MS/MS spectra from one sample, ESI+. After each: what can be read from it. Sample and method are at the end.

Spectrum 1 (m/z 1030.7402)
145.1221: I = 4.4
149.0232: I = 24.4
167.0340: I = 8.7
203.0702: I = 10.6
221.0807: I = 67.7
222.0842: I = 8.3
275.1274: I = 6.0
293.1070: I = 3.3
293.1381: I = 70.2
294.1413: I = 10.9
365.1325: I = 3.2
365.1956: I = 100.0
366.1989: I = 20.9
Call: Unassigned. Eluted at 451 s.

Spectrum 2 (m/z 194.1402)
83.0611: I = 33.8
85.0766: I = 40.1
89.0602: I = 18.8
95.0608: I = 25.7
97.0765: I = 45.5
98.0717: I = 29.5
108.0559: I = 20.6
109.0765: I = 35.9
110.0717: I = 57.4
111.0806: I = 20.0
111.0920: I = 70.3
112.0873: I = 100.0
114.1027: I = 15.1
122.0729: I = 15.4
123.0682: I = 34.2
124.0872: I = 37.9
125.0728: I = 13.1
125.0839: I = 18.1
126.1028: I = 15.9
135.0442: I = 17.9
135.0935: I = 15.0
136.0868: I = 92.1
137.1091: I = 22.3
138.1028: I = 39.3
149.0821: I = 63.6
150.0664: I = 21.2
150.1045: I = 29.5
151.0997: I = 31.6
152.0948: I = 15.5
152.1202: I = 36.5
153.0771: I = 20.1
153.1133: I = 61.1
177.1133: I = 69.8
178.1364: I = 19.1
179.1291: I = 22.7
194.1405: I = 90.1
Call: Composition C9H16N5+; not identified further. Eluted at 453 s.
Assigned peaks: 194.1405 C9H16N5+ precursor; 153.1133 C7H13N4+ (loss of C2H3N); 149.0821 C7H9N4+ (loss of C2H7N); 138.1028 C7H12N3+ (loss of C2H4N2); 136.0868 C7H10N3+ (loss of C2H6N2); 126.1028 C6H12N3+ (loss of C3H4N2); 124.0872 C6H10N3+ (loss of C3H6N2); 114.1027 C5H12N3+ (loss of C4H4N2); 112.0873 C5H10N3+ (loss of C4H6N2); 111.0920 C6H11N2+ (loss of C3H5N3); 110.0717 C5H8N3+ (loss of C4H8N2); 109.0765 C6H9N2+ (loss of C3H7N3); 108.0559 C5H6N3+ (loss of C4H10N2); 98.0717 C4H8N3+ (loss of C5H8N2); 97.0765 C5H9N2+ (loss of C4H7N3); 95.0608 C5H7N2+ (loss of C4H9N3); 85.0766 C4H9N2+; 83.0611 C4H7N2+

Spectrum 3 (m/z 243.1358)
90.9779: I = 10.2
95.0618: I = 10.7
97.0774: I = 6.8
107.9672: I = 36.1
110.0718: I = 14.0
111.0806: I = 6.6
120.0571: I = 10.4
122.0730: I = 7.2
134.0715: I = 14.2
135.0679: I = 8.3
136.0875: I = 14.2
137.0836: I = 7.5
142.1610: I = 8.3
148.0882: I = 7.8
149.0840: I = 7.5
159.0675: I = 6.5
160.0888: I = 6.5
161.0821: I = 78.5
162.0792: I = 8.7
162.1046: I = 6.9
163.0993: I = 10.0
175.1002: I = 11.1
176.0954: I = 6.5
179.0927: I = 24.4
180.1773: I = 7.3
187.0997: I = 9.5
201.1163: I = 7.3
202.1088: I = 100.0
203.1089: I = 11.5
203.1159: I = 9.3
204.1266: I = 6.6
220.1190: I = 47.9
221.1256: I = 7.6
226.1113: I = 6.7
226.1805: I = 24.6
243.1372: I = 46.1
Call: Composition C12H15N6+; not identified further. This ion alone may not settle the call. Eluted at 459 s.
Assigned peaks: 243.1372 C12H15N6+ precursor; 202.1088 C10H12N5+ (loss of C2H3N); 161.0821 C8H9N4+ (loss of C4H6N2); 159.0675 C8H7N4+ (loss of C4H8N2); 136.0875 C7H10N3+; 134.0715 C7H8N3+; 110.0718 C5H8N3+

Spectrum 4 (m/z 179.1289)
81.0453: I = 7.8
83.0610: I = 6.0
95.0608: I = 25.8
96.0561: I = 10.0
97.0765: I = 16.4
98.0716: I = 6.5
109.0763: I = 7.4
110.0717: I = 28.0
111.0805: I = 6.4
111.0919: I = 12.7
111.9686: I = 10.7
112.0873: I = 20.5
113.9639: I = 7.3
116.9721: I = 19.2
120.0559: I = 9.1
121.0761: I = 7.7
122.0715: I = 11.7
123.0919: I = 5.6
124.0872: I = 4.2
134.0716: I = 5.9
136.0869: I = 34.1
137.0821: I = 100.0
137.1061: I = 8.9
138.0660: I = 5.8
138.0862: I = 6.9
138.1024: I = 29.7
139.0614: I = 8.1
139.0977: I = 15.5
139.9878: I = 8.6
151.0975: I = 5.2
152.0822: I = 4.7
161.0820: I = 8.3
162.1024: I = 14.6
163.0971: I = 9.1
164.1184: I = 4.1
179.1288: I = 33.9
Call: Composition C9H15N4+; not identified further. Eluted at 462 s.
Assigned peaks: 179.1288 C9H15N4+ precursor; 163.0971 C8H11N4+ (loss of CH4); 162.1024 C9H12N3+ (loss of NH3); 151.0975 C7H11N4+ (loss of C2H4); 139.0977 C6H11N4+ (loss of C3H4); 138.1024 C7H12N3+ (loss of C2H3N); 137.0821 C6H9N4+ (loss of C3H6); 136.0869 C7H10N3+ (loss of C2H5N); 134.0716 C7H8N3+ (loss of C2H7N); 124.0872 C6H10N3+ (loss of C3H5N); 123.0919 C7H11N2+ (loss of C2H4N2); 122.0715 C6H8N3+ (loss of C3H7N); 121.0761 C7H9N2+ (loss of C2H6N2); 120.0559 C6H6N3+ (loss of C3H9N); 112.0873 C5H10N3+ (loss of C4H5N); 111.0919 C6H11N2+ (loss of C3H4N2); 110.0717 C5H8N3+ (loss of C4H7N); 109.0763 C6H9N2+ (loss of C3H6N2); 98.0716 C4H8N3+ (loss of C5H7N); 97.0765 C5H9N2+ (loss of C4H6N2); 96.0561 C4H6N3+ (loss of C5H9N); 95.0608 C5H7N2+ (loss of C4H8N2); 83.0610 C4H7N2+ (loss of C5H8N2); 81.0453 C4H5N2+ (loss of C5H10N2)

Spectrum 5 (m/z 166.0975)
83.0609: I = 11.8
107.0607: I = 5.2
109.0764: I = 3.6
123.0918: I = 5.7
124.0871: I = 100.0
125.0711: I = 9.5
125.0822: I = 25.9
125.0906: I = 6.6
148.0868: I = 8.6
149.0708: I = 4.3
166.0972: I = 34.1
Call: Composition C8H12N3O+; not identified further. Eluted at 464 s.
Assigned peaks: 166.0972 C8H12N3O+ precursor; 149.0708 C8H9N2O+ (loss of NH3); 148.0868 C8H10N3+ (loss of H2O); 125.0711 C6H9N2O+ (loss of C2H3N); 124.0871 C6H10N3+ (loss of C2H2O); 123.0918 C7H11N2+ (loss of HNCO); 107.0607 C6H7N2+ (loss of C2H5NO); 83.0609 C4H7N2+ (loss of C4H5NO)

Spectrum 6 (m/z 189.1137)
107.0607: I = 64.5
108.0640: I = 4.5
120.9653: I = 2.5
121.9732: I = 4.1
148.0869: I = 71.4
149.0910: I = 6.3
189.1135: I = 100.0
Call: Composition C10H13N4+; not identified further. Eluted at 466 s.
Assigned peaks: 189.1135 C10H13N4+ precursor; 148.0869 C8H10N3+ (loss of C2H3N); 107.0607 C6H7N2+ (loss of C4H6N2)

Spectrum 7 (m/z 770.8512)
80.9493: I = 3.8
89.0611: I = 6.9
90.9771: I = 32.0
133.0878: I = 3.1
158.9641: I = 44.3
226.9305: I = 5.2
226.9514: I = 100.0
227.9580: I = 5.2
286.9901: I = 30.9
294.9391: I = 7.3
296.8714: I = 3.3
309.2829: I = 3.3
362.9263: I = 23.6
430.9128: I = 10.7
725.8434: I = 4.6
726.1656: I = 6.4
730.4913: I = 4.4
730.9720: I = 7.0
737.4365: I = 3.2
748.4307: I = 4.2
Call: Unknown. Eluted at 466 s.

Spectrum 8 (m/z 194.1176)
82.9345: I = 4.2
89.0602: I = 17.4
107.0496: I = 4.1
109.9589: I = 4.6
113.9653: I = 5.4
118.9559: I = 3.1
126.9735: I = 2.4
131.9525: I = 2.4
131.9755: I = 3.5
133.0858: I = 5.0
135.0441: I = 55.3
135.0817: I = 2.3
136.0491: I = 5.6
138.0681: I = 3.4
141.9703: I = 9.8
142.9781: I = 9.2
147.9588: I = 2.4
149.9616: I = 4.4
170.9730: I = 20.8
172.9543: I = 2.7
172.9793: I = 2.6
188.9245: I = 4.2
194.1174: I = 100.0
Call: Composition C11H16NO2+; not identified further. Eluted at 496 s.
Assigned peaks: 194.1174 C11H16NO2+ precursor; 135.0441 C8H7O2+ (loss of C3H9N); 107.0496 C7H7O+ (loss of C4H9NO)

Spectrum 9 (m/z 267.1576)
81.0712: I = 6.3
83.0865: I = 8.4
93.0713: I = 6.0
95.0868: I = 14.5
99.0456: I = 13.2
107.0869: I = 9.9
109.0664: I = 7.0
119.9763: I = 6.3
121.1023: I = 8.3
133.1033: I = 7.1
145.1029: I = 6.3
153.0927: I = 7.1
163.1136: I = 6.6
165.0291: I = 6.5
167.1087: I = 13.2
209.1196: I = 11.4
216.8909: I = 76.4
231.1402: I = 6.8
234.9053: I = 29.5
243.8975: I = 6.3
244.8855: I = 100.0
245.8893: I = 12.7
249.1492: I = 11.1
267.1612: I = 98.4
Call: Unknown. Eluted at 505 s.

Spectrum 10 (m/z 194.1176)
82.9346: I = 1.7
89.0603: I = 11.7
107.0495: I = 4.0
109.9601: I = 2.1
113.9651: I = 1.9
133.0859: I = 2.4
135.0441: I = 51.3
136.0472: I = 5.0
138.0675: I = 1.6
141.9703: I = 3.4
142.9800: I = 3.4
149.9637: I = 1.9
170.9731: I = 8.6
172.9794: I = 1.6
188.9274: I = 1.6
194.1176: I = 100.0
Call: Composition C11H16NO2+; not identified further. Eluted at 528 s.
Assigned peaks: 194.1176 C11H16NO2+ precursor; 135.0441 C8H7O2+ (loss of C3H9N); 107.0495 C7H7O+ (loss of C4H9NO)

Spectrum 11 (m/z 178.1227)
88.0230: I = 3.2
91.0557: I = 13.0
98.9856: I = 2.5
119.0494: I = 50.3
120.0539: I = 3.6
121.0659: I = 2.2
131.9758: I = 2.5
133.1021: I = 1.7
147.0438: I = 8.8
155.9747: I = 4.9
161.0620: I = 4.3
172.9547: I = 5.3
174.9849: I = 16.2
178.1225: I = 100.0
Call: Composition C11H16NO+; not identified further. Eluted at 530 s.
Assigned peaks: 178.1225 C11H16NO+ precursor; 119.0494 C8H7O+ (loss of C3H9N)

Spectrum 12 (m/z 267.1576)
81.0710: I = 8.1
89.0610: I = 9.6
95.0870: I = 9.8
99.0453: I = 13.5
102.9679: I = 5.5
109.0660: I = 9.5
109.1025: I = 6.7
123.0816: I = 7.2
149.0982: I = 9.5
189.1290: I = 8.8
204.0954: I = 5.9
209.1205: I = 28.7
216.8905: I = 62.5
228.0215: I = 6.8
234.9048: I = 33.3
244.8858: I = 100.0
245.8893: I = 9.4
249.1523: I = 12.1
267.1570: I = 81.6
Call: Unassigned. Eluted at 534 s.

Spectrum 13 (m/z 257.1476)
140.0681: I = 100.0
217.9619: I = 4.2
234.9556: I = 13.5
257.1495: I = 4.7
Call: Composition C10H22N2NaO4+; not identified further. Likely class: Carboxylic acids and derivatives. Eluted at 535 s.
Assigned peaks: 257.1495 C10H22N2NaO4+ precursor; 140.0681 C5H11NNaO2+

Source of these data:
Listed for the study as a whole: Homo sapiens, environmental samples
Mass spectrometer: Orbitrap (Q-Exactive)
Study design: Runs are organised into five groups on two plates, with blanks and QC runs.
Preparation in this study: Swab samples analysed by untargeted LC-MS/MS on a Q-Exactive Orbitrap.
Run details: material: swab
MassIVE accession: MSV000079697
